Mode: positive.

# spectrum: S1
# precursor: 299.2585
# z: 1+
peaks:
picco 81.071 int. 905 "C6H9+"
picco 83.086 int. 629 "C6H11+"
picco 85.102 int. 230 "C6H13+"
picco 93.071 int. 266 "C7H9+"
picco 95.086 int. 999 "C7H11+"
picco 97.102 int. 676 "C7H13+"
picco 107.086 int. 295 "C8H11+"
picco 109.102 int. 592 "C8H13+"
picco 111.117 int. 311 "C8H15+"
picco 119.086 int. 256 "C9H11+"
picco 121.102 int. 358 "C9H13+"
picco 123.117 int. 360 "C9H15+"
picco 133.101 int. 340 "C10H13+"
picco 141.128 int. 308 "C9H17O+"
picco 147.117 int. 328 "C11H15+"
picco 155.143 int. 316 "C10H19O+"
picco 161.133 int. 277 "C12H17+"
picco 245.227 int. 361 "C18H29+ (3 H2O lost)"
picco 253.196 int. 461
picco 263.201 int. 245
picco 263.237 int. 281 "C18H31O+ (2 H2O lost)"
picco 299.257 int. 265 "precursor"
Annotation: Composition C18H35O3+; not identified further. Confidence 1.00. Retention 9.0 min.

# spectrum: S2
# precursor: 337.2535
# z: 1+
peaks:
picco 93.071 int. 50 "C7H9+"
picco 95.086 int. 58 "C7H11+"
picco 107.086 int. 63 "C8H11+"
picco 121.102 int. 93 "C9H13+"
picco 145.101 int. 50 "C11H13+"
picco 157.101 int. 60 "C12H13+"
picco 159.117 int. 93 "C12H15+"
picco 185.133 int. 64 "C14H17+"
picco 199.148 int. 49 "C15H19+"
picco 209.133 int. 56 "C16H17+"
picco 211.148 int. 112 "C16H19+"
picco 213.164 int. 159 "C16H21+"
picco 223.148 int. 78 "C17H19+"
picco 225.164 int. 58 "C17H21+"
picco 227.144 int. 68 "C16H19O+"
picco 227.179 int. 49 "C17H23+"
picco 229.159 int. 54 "C16H21O+"
picco 241.159 int. 58 "C17H21O+ (C7H12 lost)"
picco 267.211 int. 87 "C20H27+ (C4H6O lost)"
picco 279.211 int. 60 "C21H27+ (C3H6O lost)"
picco 319.243 int. 252 "C24H31+ (H2O lost)"
picco 337.255 int. 999 "precursor"
Annotation: Composition C24H33O+; not identified further. Confidence 0.99. Retention 8.7 min.

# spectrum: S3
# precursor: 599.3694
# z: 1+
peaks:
picco 146.060 int. 704 "C9H8NO+"
picco 174.055 int. 440 "C10H8NO2+"
picco 192.066 int. 999 "C10H10NO3+"
picco 245.154 int. 20
picco 337.253 int. 21
picco 355.263 int. 391 "C24H35O2+"
Annotation: Likely formula C34H47NO7 ([M+NH4]+, ion C34H51N2O7+). Confidence 0.98. Retention 8.9 min.
Structure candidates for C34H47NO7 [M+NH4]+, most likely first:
  CC(CCC(=O)O)C1CCC2C3C(O)CC4CC(OC(=O)CC5C(=O)Nc6ccccc65)CCC4(C)C3CC(O)C12C (in silico): 0.15
  none of these: 0.85

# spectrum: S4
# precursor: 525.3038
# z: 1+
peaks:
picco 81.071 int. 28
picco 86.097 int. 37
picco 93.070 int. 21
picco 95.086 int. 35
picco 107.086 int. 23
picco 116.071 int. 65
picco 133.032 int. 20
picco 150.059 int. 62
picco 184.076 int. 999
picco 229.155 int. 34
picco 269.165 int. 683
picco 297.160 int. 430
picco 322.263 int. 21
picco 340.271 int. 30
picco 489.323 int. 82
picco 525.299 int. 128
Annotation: No annotation. Retention 8.5 min.

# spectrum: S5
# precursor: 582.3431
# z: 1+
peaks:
picco 145.101 int. 20
picco 146.060 int. 987 "C9H8NO+"
picco 159.117 int. 23
picco 174.055 int. 551 "C10H8NO2+"
picco 192.066 int. 999 "C10H10NO3+"
picco 199.148 int. 21
picco 213.164 int. 21
picco 227.143 int. 20
picco 245.154 int. 24
picco 337.253 int. 25
picco 355.263 int. 382 "C24H35O2+"
Annotation: Likely formula C34H47NO7 ([M+H]+, ion C34H48NO7+). Confidence 0.97. Retention 8.9 min.
Structure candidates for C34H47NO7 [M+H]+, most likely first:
  CC(CCC(=O)O)C1CCC2C3C(O)CC4CC(OC(=O)CC5C(=O)Nc6ccccc65)CCC4(C)C3CC(O)C12C (in silico): 0.17
  none of these: 0.83

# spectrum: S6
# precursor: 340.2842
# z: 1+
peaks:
picco 79.055 int. 44 "C6H7+"
picco 81.071 int. 161 "C6H9+"
picco 83.086 int. 58 "C6H11+"
picco 93.071 int. 63 "C7H9+"
picco 95.086 int. 148 "C7H11+"
picco 97.102 int. 44 "C7H13+"
picco 99.081 int. 83 "C6H11O+"
picco 107.086 int. 101 "C8H11+"
picco 109.102 int. 100 "C8H13+"
picco 114.055 int. 50 "C5H8NO2+"
picco 119.086 int. 43 "C9H11+"
picco 121.101 int. 57 "C9H13+"
picco 135.117 int. 56 "C10H15+"
picco 147.117 int. 48 "C11H15+"
picco 196.134 int. 140 "C11H18NO2+"
picco 214.144 int. 128 "C11H20NO3+"
picco 224.201 int. 70 "C14H26NO+"
picco 242.212 int. 88 "C14H28NO2+ (C6H10O lost)"
picco 280.264 int. 116 "C18H34NO+ (C2H4O2 lost)"
picco 322.274 int. 999 "C20H36NO2+ (H2O lost)"
picco 323.259 int. 112 "C20H35O3+ (NH3 lost)"
picco 340.286 int. 303 "precursor"
Annotation: Composition C20H38NO3+; not identified further. Confidence 1.00. Retention 8.9 min.

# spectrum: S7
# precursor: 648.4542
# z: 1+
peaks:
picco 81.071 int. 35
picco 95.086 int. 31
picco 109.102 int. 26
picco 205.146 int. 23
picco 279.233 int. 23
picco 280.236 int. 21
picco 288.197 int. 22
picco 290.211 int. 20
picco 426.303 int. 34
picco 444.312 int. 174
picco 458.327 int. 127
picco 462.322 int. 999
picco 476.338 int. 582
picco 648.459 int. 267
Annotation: Not annotated. Retention 8.8 min.

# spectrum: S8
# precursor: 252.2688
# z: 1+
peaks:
picco 79.055 int. 12 "C6H7+"
picco 81.071 int. 108 "C6H9+"
picco 83.086 int. 35 "C6H11+"
picco 86.097 int. 20 "C5H12N+"
picco 95.086 int. 125 "C7H11+"
picco 97.102 int. 21 "C7H13+"
picco 107.086 int. 9 "C8H11+"
picco 109.102 int. 51 "C8H13+"
picco 123.117 int. 13 "C9H15+"
picco 136.062 int. 44
picco 137.132 int. 9 "C10H17+"
picco 165.007 int. 9
picco 178.130 int. 8
picco 182.117 int. 8
picco 211.145 int. 54
picco 252.269 int. 999 "precursor"
Annotation: Composition C17H34N+; not identified further. Confidence 1.00. Retention 8.8 min.

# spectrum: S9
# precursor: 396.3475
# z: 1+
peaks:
picco 81.071 int. 35 "C6H9+"
picco 85.029 int. 54 "C4H5O2+"
picco 86.097 int. 22 "C5H12N+"
picco 88.113 int. 85 "C5H14N+"
picco 93.070 int. 27 "C7H9+"
picco 95.086 int. 31 "C7H11+"
picco 97.102 int. 44 "C7H13+"
picco 107.086 int. 28 "C8H11+"
picco 109.102 int. 25 "C8H13+"
picco 125.096 int. 58 "C8H13O+"
picco 142.123 int. 61 "C8H16NO+"
picco 170.191 int. 36 "C11H24N+"
picco 196.206 int. 168 "C13H26N+"
picco 203.128 int. 43
picco 256.227 int. 168 "C15H30NO2+"
picco 277.217 int. 33
picco 282.243 int. 32 "C17H32NO2+"
picco 308.258 int. 25 "C19H34NO2+ (C5H12O lost)"
picco 360.290 int. 72
picco 378.299 int. 82
picco 378.338 int. 166 "C24H44NO2+ (H2O lost)"
picco 396.348 int. 999 "precursor"
Annotation: Ion formula probably C24H46NO3+. Confidence 0.79. Retention 8.8 min.

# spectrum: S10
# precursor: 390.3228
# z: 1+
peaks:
picco 81.071 int. 34
picco 86.061 int. 539 "C4H8NO+"
picco 88.076 int. 155 "C4H10NO+"
picco 90.056 int. 109 "C3H8NO2+"
picco 95.086 int. 53 "C7H11+"
picco 102.055 int. 116 "C4H8NO2+"
picco 104.071 int. 75 "C4H10NO2+"
picco 109.102 int. 39
picco 132.066 int. 999 "C5H10NO3+"
picco 137.096 int. 64 "C9H13O+"
picco 282.280 int. 58 "C18H36NO+"
picco 290.212 int. 50
picco 296.295 int. 64 "C19H38NO+ (C2H6O4 lost)"
picco 308.295 int. 76 "C20H38NO+ (CH6O4 lost)"
picco 324.290 int. 67 "C20H38NO2+ (CH6O3 lost)"
picco 326.306 int. 171 "C20H40NO2+ (CH2O2 + H2O lost)"
picco 336.290 int. 35
picco 344.316 int. 130 "C20H42NO3+ (CH2O2 lost)"
picco 354.300 int. 125 "C21H40NO3+ (2 H2O lost)"
picco 355.263 int. 59
picco 372.311 int. 259 "C21H42NO4+ (H2O lost)"
picco 390.322 int. 882 "precursor"
Annotation: Likely formula C21H43NO5 ([M+H]+, ion C21H44NO5+). Confidence 0.99. Retention 8.7 min.
Structure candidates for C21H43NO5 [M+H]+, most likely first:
  CCCCCCCCCCCCCCC(O)C(O)C(CO)NC(C)C(=O)O (in silico): 0.18
  none of these: 0.82

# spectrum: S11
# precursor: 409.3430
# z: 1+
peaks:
picco 84.081 int. 999 "C5H10N+"
picco 129.102 int. 30
picco 130.086 int. 126 "C6H12NO2+"
picco 147.113 int. 67 "C6H15N2O2+"
picco 346.310 int. 113 "C23H40NO+ (CH5NO2 lost)"
picco 409.343 int. 315 "precursor"
Annotation: Likely formula C24H44N2O3 ([M+H]+, ion C24H45N2O3+). Confidence 0.99. Retention 8.9 min.

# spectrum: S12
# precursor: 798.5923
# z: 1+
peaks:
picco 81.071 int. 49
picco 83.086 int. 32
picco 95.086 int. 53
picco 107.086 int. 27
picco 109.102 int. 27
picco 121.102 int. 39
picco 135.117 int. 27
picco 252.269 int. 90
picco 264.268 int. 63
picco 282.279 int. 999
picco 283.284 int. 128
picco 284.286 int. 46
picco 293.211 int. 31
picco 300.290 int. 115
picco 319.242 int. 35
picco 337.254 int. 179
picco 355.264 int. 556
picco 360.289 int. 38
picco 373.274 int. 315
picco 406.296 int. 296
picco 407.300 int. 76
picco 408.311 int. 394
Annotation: No annotation. Retention 8.7 min.

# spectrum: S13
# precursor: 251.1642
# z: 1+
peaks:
picco 95.086 int. 21
picco 107.050 int. 32
picco 149.096 int. 25
picco 175.076 int. 45
picco 177.091 int. 85 "C11H13O2+ (C4H10O lost)"
picco 179.107 int. 239 "C11H15O2+ (C4H8O lost)"
picco 191.107 int. 999 "C12H15O2+ (C3H8O lost)"
picco 205.123 int. 62 "C13H17O2+ (C2H6O lost)"
picco 233.154 int. 391 "C15H21O2+ (H2O lost)"
picco 251.164 int. 509 "precursor"
Annotation: Likely formula C15H22O3 ([M+H]+, ion C15H23O3+). Confidence 0.95. Retention 8.6 min.

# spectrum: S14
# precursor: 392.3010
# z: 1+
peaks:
picco 81.071 int. 191 "C6H9+"
picco 95.086 int. 188 "C7H11+"
picco 107.086 int. 112 "C8H11+"
picco 109.102 int. 147 "C8H13+"
picco 121.102 int. 176 "C9H13+"
picco 133.101 int. 129 "C10H13+"
picco 145.101 int. 98 "C11H13+"
picco 147.117 int. 122 "C11H15+"
picco 149.096 int. 109 "C10H13O+"
picco 153.091 int. 120 "C9H13O2+"
picco 167.107 int. 111 "C10H15O2+"
picco 239.180 int. 118
picco 247.206 int. 106 "C17H27O+"
picco 257.190 int. 220
picco 265.216 int. 105 "C17H29O2+"
picco 275.201 int. 963 "C18H27O2+"
picco 289.216 int. 184 "C19H29O2+"
picco 293.211 int. 999 "C18H29O3+ (C2H13NO3 lost)"
picco 307.227 int. 323 "C19H31O3+ (CH11NO3 lost)"
picco 322.238 int. 229 "C19H32NO3+ (CH10O3 lost)"
picco 325.237 int. 498 "C19H33O4+ (CH9NO2 lost)"
picco 357.279 int. 201
Annotation: Composition C20H42NO6+; not identified further. Confidence 0.98. Retention 8.6 min.

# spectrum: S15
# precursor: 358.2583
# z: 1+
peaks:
picco 81.071 int. 298 "C6H9+"
picco 93.071 int. 203 "C7H9+"
picco 95.086 int. 260 "C7H11+"
picco 107.086 int. 202 "C8H11+"
picco 121.102 int. 329 "C9H13+"
picco 131.086 int. 167 "C10H11+"
picco 133.101 int. 194 "C10H13+"
picco 135.117 int. 246 "C10H15+"
picco 145.101 int. 197 "C11H13+"
picco 147.117 int. 188 "C11H15+"
picco 163.112 int. 173 "C11H15O+"
picco 175.112 int. 208 "C12H15O+"
picco 193.123 int. 194 "C12H17O2+"
picco 207.138 int. 171
picco 237.164 int. 167
picco 255.175 int. 384 "C18H23O+"
picco 273.185 int. 999 "C18H25O2+ (CH11NO3 lost)"
picco 277.216 int. 217 "C18H29O2+ (CH7NO3 lost)"
picco 287.201 int. 400 "C19H27O2+ (H9NO3 lost)"
picco 291.196 int. 432 "C18H27O3+ (CH9NO2 lost)"
picco 305.211 int. 572 "C19H29O3+ (2 H2O + NH3 lost)"
picco 323.222 int. 670 "C19H31O4+ (H2O + NH3 lost)"
Annotation: Likely formula C19H32O5 ([M+NH4]+, ion C19H36NO5+). Confidence 0.97. Retention 8.9 min.

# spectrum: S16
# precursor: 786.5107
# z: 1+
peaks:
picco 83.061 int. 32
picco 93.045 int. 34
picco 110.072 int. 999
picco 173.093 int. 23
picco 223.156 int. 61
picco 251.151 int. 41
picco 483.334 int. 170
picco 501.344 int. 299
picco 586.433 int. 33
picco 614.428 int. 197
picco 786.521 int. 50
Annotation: Not annotated. Retention 8.9 min.

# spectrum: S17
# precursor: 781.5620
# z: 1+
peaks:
picco 107.086 int. 25
picco 121.101 int. 22
picco 133.101 int. 22
picco 147.117 int. 24
picco 159.117 int. 36
picco 199.148 int. 24
picco 211.148 int. 25
picco 213.164 int. 66 "C16H21+"
picco 223.148 int. 21
picco 227.179 int. 33
picco 241.159 int. 26
picco 241.195 int. 22
picco 285.221 int. 34
picco 313.216 int. 32
picco 319.242 int. 101 "C24H31+"
picco 337.253 int. 425 "C24H33O+"
picco 355.263 int. 999 "C24H35O2+"
picco 373.274 int. 361 "C24H37O3+"
Annotation: Composition C48H77O8+; not identified further. Confidence 1.00. Retention 8.7 min.

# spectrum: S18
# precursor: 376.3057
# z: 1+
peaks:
picco 76.040 int. 74 "C2H6NO2+"
picco 81.071 int. 75 "C6H9+"
picco 88.040 int. 115 "C3H6NO2+"
picco 93.070 int. 38
picco 95.086 int. 77 "C7H11+"
picco 96.045 int. 477 "C5H6NO+"
picco 97.102 int. 35
picco 107.086 int. 41 "C8H11+"
picco 109.102 int. 44 "C8H13+"
picco 114.055 int. 42 "C5H8NO2+"
picco 118.050 int. 999 "C4H8NO3+"
picco 121.102 int. 44 "C9H13+"
picco 135.117 int. 45 "C10H15+"
picco 241.179 int. 36
picco 282.279 int. 93 "C18H36NO+ (C2H6O4 lost)"
picco 294.279 int. 41 "C19H36NO+ (CH6O4 lost)"
picco 310.274 int. 93 "C19H36NO2+ (CH6O3 lost)"
picco 312.290 int. 77 "C19H38NO2+ (CH2O2 + H2O lost)"
picco 322.273 int. 53
picco 340.286 int. 146 "C20H38NO3+ (2 H2O lost)"
picco 358.289 int. 300
picco 376.307 int. 498 "precursor"
Annotation: Likely formula C20H41NO5 ([M+H]+, ion C20H42NO5+). Confidence 0.98. Retention 8.7 min.
Structure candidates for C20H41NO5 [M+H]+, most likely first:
  CCCCCCCCCCCCCCC(O)C(O)C(CO)NCC(=O)O (in silico): 0.15
  none of these: 0.85

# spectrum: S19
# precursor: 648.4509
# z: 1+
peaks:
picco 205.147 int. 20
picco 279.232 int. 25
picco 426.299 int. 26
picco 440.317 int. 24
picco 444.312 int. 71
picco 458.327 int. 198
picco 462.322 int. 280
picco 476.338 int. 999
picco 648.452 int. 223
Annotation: No annotation. Retention 8.8 min.

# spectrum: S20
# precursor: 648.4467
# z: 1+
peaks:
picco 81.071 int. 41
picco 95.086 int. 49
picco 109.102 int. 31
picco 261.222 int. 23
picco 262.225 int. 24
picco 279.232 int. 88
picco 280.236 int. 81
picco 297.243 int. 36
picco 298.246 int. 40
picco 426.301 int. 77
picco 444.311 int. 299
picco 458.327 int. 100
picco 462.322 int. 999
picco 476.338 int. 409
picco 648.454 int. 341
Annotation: Unassigned. Retention 8.6 min.

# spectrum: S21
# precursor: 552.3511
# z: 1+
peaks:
picco 195.099 int. 21
picco 210.110 int. 292 "C9H17NNaO3+"
picco 224.126 int. 32
picco 333.203 int. 25
picco 520.325 int. 999 "C27H47NNaO7+ (CH4O lost)"
picco 534.342 int. 171 "C28H49NNaO7+ (H2O lost)"
picco 552.352 int. 321 "precursor"
Annotation: Likely formula C28H51NO8 ([M+Na]+, ion C28H51NNaO8+). Confidence 0.94. Retention 8.6 min.

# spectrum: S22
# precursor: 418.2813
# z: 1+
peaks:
picco 95.084 int. 86
picco 110.070 int. 93
picco 125.094 int. 93
picco 137.094 int. 125
picco 153.089 int. 96
picco 156.077 int. 76
picco 203.126 int. 122
picco 255.175 int. 87 "C18H23O+"
picco 273.185 int. 427 "C18H25O2+"
picco 275.201 int. 127 "C18H27O2+"
picco 291.196 int. 432 "C18H27O3+"
picco 301.180 int. 299 "C19H25O3+"
picco 305.212 int. 79 "C19H29O3+"
picco 307.227 int. 132 "C19H31O3+"
picco 319.191 int. 999 "C19H27O4+ (C2H13NO3 lost)"
picco 323.222 int. 244 "C19H31O4+ (C2H9NO3 lost)"
picco 337.201 int. 284 "C19H29O5+ (C2H11NO2 lost)"
picco 351.217 int. 825 "C20H31O5+ (CH9NO2 lost)"
picco 355.249 int. 79 "C20H35O5+ (CH5NO2 lost)"
picco 369.228 int. 227 "C20H33O6+ (CH7NO lost)"
picco 383.243 int. 135 "C21H35O6+ (H2O + NH3 lost)"
picco 400.284 int. 101
Annotation: Likely formula C21H36O7 ([M+NH4]+, ion C21H40NO7+). Confidence 0.95. Retention 8.8 min.
Structure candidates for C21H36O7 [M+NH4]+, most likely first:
  COC(CC1OC(=O)CC(OC)C1C)C(C)CCC1OC(=O)C(C)C(O)C1C: 0.06
  COC(C)(CCCCCCC(=O)O)C(C)(CCCCCC(=C=O)C(=O)O)OC: 0.06
  none of these: 0.88

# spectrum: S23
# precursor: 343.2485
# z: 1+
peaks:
picco 81.071 int. 200 "C6H9+"
picco 93.070 int. 112 "C7H9+"
picco 95.086 int. 218 "C7H11+"
picco 97.102 int. 73 "C7H13+"
picco 107.086 int. 120 "C8H11+"
picco 109.102 int. 147 "C8H13+"
picco 121.102 int. 183 "C9H13+"
picco 125.096 int. 169 "C8H13O+"
picco 131.086 int. 73 "C10H11+"
picco 133.101 int. 113 "C10H13+"
picco 139.112 int. 99 "C9H15O+"
picco 147.117 int. 90 "C11H15+"
picco 153.091 int. 118 "C9H13O2+"
picco 167.107 int. 116 "C10H15O2+"
picco 217.144 int. 77 "C11H21O4+"
picco 247.206 int. 94 "C17H27O+ (C2H8O4 lost)"
picco 257.190 int. 104 "C18H25O+ (CH10O4 lost)"
picco 265.216 int. 111 "C17H29O2+ (C2H6O3 lost)"
picco 275.201 int. 599 "C18H27O2+ (CH8O3 lost)"
picco 293.211 int. 999 "C18H29O3+ (CH6O2 lost)"
picco 307.227 int. 99 "C19H31O3+ (2 H2O lost)"
picco 325.238 int. 185 "C19H33O4+ (H2O lost)"
Annotation: Likely formula C19H34O5 ([M+H]+, ion C19H35O5+). Confidence 0.89. Retention 8.6 min.
Structure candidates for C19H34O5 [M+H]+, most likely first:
  13-Hydroxy-9-methoxy-10-oxo-11-octadecenoic acid, CCCCCC(O)C=CC(=O)C(CCCCCCCC(=O)O)OC: 0.09
  none of these: 0.91

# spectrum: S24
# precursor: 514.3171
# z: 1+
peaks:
picco 81.071 int. 20
picco 95.086 int. 24
picco 105.070 int. 24
picco 107.086 int. 20
picco 124.040 int. 999 "C6H6NO2+"
picco 213.164 int. 21
picco 355.263 int. 155 "C24H35O2+"
picco 478.296 int. 34
picco 496.306 int. 50 "C30H42NO5+ (H2O lost)"
picco 514.317 int. 153 "precursor"
Annotation: Composition C30H44NO6+; not identified further. Confidence 1.00. Retention 8.6 min.

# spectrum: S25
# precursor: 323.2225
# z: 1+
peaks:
picco 79.055 int. 337 "C6H7+"
picco 81.071 int. 699 "C6H9+"
picco 83.086 int. 230 "C6H11+"
picco 93.070 int. 315 "C7H9+"
picco 95.086 int. 231 "C7H11+"
picco 97.102 int. 538 "C7H13+"
picco 105.070 int. 255 "C8H9+"
picco 107.086 int. 437 "C8H11+"
picco 109.065 int. 362 "C7H9O+"
picco 119.086 int. 551 "C9H11+"
picco 123.081 int. 265 "C8H11O+"
picco 125.096 int. 710 "C8H13O+"
picco 131.086 int. 246 "C10H11+"
picco 135.081 int. 381 "C9H11O+"
picco 145.101 int. 391 "C11H13+"
picco 147.081 int. 399 "C10H11O+"
picco 193.123 int. 229 "C12H17O2+"
picco 203.128 int. 308 "C10H19O4+"
picco 219.138 int. 255 "C14H19O2+"
picco 273.185 int. 999 "C18H25O2+ (CH6O2 lost)"
picco 291.195 int. 636 "C18H27O3+ (CH4O lost)"
picco 305.211 int. 887 "C19H29O3+ (H2O lost)"
Annotation: Composition C19H31O4+; not identified further. Confidence 1.00. Retention 8.6 min.

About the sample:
Organism or sample type: Mus musculus
Mass spectrometer: Q Exactive
Preparation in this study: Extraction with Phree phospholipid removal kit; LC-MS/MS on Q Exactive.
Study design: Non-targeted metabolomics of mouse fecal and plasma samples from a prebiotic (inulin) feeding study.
Sample: extract: Phree phospholipid removal kit; treatment: inulin prebiotic; material: feces
Data set: Plasma and Fecal Samples
Tags: metabolomics, plasma
Accession: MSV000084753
